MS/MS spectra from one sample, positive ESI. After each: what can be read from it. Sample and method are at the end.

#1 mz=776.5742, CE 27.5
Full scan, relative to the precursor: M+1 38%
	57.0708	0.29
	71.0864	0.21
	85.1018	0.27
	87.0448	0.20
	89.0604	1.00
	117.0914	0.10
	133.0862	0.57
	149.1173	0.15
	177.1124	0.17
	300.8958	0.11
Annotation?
Likely formula C38H78O14 ([M+NH4]+, ion C38H82NO14+). (p = 0.91). Eluted at 2.6 min.
Fragment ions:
57.0708 C4H9+
71.0864 C5H11+
85.1018 C6H13+
87.0448 C4H7O2+
89.0604 C4H9O2+
117.0914 C6H13O2+
133.0862 C6H13O3+
149.1173 C7H17O3+
177.1124 C8H17O4+
Possible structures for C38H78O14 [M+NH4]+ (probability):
CCCCCCCCCCCCOCCOCCOCCOCCOCCOCCOCCOCCOCCOCCOCCOCCOCCO (0.47)
none of these (0.53)

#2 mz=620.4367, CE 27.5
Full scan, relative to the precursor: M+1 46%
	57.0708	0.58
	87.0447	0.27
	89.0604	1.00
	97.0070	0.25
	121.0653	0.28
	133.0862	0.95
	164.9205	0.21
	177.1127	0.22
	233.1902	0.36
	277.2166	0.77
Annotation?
Likely formula C32H58O10 ([M+NH4]+, ion C32H62NO10+). (p = 0.94). Eluted at 1.8 min.
Fragment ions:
57.0708 C4H9+
87.0447 C4H7O2+
89.0604 C4H9O2+
121.0653 C8H9O+
133.0862 C6H13O3+
177.1127 C8H17O4+
233.1902 C16H25O+
277.2166 C18H29O2+
Possible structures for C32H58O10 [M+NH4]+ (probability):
Igepal CA, CC(C)(C)CC(C)(C)c1ccc(OCCOCCOCCOCCOCCOCCOCCOCCOCCO)cc1 (0.48)
CCCCCCCCc1ccc(OCCOCCOCCOCCOCCOCCOCCOCCOCCO)cc1 (0.10)
none of these (0.42)

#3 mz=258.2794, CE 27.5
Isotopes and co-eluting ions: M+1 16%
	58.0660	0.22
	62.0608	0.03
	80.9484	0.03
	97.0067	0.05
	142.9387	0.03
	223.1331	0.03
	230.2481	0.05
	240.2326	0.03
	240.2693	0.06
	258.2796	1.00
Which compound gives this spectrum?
The ion is C16H36NO+. (p = 0.90). Eluted at 2.3 min.
Fragment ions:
58.0660 C3H8N+
62.0608 C2H8NO+
230.2481 C14H32NO+ (C2H4 lost)
240.2693 C16H34N+ (H2O lost)
258.2796 C16H36NO+ (precursor)

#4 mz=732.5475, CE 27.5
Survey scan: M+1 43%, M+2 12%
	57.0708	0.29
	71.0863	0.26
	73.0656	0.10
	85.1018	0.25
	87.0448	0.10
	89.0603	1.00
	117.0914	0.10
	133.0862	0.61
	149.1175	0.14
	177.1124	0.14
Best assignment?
Likely formula C36H74O13 ([M+NH4]+, ion C36H78NO13+). Class: Organooxygen compounds. (p = 0.95). Eluted at 2.7 min.
Fragment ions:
57.0708 C4H9+
71.0863 C5H11+
73.0656 C4H9O+
85.1018 C6H13+
87.0448 C4H7O2+
89.0603 C4H9O2+
117.0914 C6H13O2+
133.0862 C6H13O3+
149.1175 C7H17O3+
177.1124 C8H17O4+
Possible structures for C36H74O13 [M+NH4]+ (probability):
CCCCCCCCCCCCOCCOCCOCCOCCOCCOCCOCCOCCOCCOCCOCCOCCO (0.45)
none of these (0.55)

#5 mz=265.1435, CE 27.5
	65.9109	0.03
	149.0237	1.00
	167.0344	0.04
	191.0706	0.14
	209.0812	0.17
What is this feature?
Likely formula C15H20O4 ([M+H]+, ion C15H21O4+). Class: Benzene and substituted derivatives. (p = 0.99). Eluted at 1.7 min.
Fragment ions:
149.0237 C8H5O3+
167.0344 C8H7O4+ (C7H14 lost)
191.0706 C11H11O3+ (C4H10O lost)
209.0812 C11H13O4+ (C4H8 lost)

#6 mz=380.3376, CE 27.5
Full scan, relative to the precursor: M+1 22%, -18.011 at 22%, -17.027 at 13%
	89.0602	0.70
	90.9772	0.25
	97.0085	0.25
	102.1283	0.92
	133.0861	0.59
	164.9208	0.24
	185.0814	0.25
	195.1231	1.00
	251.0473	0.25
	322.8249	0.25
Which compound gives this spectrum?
The ion is C20H46NO5+. Class: Organooxygen compounds. (p = 0.96). Eluted at 1.9 min.
Fragment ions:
195.1231 C8H19O5+

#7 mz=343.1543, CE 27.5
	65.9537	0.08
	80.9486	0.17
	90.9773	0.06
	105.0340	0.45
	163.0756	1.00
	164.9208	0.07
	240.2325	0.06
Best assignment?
The ion is C20H23O5+. This ion alone may not settle the call. (p = 0.92). Eluted at 1.5 min.
Fragment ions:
105.0340 C7H5O+
163.0756 C10H11O2+

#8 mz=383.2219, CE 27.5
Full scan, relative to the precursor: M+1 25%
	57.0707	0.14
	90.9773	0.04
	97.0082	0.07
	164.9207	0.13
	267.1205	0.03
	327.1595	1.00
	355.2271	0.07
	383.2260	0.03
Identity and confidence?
The ion is C24H31O4+. This ion alone may not settle the call. (p = 0.94). Eluted at 2.2 min.
Fragment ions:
57.0707 C4H9+
327.1595 C20H23O4+ (C4H8 lost)
355.2271 C23H31O3+ (CO lost)
383.2260 C24H31O4+ (precursor)

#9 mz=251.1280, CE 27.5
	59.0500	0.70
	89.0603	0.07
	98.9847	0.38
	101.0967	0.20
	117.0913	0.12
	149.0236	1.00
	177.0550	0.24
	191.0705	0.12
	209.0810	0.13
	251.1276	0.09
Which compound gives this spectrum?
Likely formula C14H18O4 ([M+H]+, ion C14H19O4+). Class: Benzene and substituted derivatives. (p = 0.92). Eluted at 1.3 min.
Fragment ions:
59.0500 C3H7O+
101.0967 C6H13O+
117.0913 C6H13O2+
149.0236 C8H5O3+
177.0550 C10H9O3+ (C4H10O lost)
191.0705 C11H11O3+ (C3H8O lost)
209.0810 C11H13O4+ (C3H6 lost)
251.1276 C14H19O4+ (precursor)
Possible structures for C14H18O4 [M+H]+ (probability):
2-O-butyl 1-O-ethyl benzene-1,2-dicarboxylate, CCCCOC(=O)c1ccccc1C(=O)OCC (0.10)
none of these (0.90)

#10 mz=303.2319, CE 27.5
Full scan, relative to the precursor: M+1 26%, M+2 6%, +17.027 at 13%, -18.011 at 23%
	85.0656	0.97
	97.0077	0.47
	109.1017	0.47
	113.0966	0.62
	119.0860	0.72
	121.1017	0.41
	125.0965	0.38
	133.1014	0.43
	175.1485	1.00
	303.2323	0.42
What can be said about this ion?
The ion is C20H31O2+. (p = 1.00). Eluted at 1.3 min.
Fragment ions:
85.0656 C5H9O+
109.1017 C8H13+
113.0966 C7H13O+
119.0860 C9H11+
121.1017 C9H13+
125.0965 C8H13O+
133.1014 C10H13+
175.1485 C13H19+
303.2323 C20H31O2+ (precursor)

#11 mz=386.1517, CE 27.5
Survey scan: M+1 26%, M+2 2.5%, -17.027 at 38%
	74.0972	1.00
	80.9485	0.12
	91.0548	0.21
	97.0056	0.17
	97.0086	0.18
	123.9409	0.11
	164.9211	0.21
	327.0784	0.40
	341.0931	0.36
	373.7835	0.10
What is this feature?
The ion is C21H25NO4P+. This ion alone may not settle the call. (p = 0.91). Eluted at 1.6 min.
Fragment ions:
91.0548 C7H7+
97.0056 CH6O3P+
327.0784 C18H16O4P+ (C3H9N lost)

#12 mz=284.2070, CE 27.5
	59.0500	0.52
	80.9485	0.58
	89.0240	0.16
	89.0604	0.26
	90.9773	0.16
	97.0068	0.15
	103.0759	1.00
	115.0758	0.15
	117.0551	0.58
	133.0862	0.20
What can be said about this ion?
Likely formula C12H26O6 ([M+NH4]+, ion C12H30NO6+). (p = 0.97). Eluted at 0.9 min.
Fragment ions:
59.0500 C3H7O+
89.0240 C3H5O3+
89.0604 C4H9O2+
103.0759 C5H11O2+
115.0758 C6H11O2+
117.0551 C5H9O3+
133.0862 C6H13O3+
Possible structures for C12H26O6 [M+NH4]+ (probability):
2,5,8,11,14,17-Hexaoxaoctadecane, COCCOCCOCCOCCOCCOC (0.21)
none of these (0.79)

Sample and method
Organism or sample type: Homo sapiens
Mass spectrometer: Thermo Q Exactive Orbitrap
Preparation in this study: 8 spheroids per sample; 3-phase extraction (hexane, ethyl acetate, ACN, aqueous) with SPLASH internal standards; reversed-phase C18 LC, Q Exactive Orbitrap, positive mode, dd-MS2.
This injection: method: ACN phase; reversed phase C18; positive mode; treatment: adipogenic differentiation cocktail; time: day 12; strain: TERT-hWA; material: Adipocyte spheroids; extract: ACN phase
Dataset: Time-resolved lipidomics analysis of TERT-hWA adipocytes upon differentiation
